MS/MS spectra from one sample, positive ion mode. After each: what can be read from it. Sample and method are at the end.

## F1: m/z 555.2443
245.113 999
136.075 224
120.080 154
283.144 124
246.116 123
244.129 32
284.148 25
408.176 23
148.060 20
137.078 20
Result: The ion is C28H35N4O8+. Likely class: Polypeptides. (p = 1.00). RT = 186 s.
Peaks: 245.113 C10H17N2O5+ | 136.075 C8H10NO+ | 120.080 C8H10N+

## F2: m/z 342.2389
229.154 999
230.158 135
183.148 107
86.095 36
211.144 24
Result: Putatively diprotin A (C17H31N3O4, [M+H]+): C(C)C(C)C(NC(=O)C1CCCN1C(=O)C(N)C(C)CC)C(=O)O Stereochemistry is not determined. Class: Organic acids and derivatives / Carboxylic acids and derivatives. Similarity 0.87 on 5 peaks. RT = 192 s.
Peaks: 229.154 C11H21N2O3+ | 211.144 C11H19N2O2+ | 183.148 C10H19N2O+ | 86.095 C5H12N+

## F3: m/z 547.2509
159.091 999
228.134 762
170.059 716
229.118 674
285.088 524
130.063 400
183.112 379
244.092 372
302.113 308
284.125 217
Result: C25H35N6O8+; most likely C25H34N6O8 as [M+H]+. No structure assigned. Likely class: Polypeptides. (p = 1.00). RT = 185 s.
Candidates for C25H34N6O8 [M+H]+, with the chance of each: CC(C)C(NC(=O)C(CCC(N)=O)NC(=O)C(CC(=O)O)NC(=O)C(N)Cc1c[nH]c2ccccc12)C(=O)O (in silico) (0.21) | not listed (0.79)
Peaks: 302.113 C15H16N3O4+ | 244.092 C9H14N3O5+ | 228.134 C10H18N3O3+ | 183.112 C9H15N2O2+ | 170.059 C11H8NO+ | 159.091 C10H11N2+ | 130.063 C9H8N+

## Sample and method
Species: Staphylococcus aureus
Mass spectrometer: impact
Study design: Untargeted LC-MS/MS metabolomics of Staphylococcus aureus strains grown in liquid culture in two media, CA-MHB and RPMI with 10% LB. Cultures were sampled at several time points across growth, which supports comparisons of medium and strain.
Strain: D712
Time: 3.00 h
Medium: CA-MHB
Method: positive polarity, MS2
Title: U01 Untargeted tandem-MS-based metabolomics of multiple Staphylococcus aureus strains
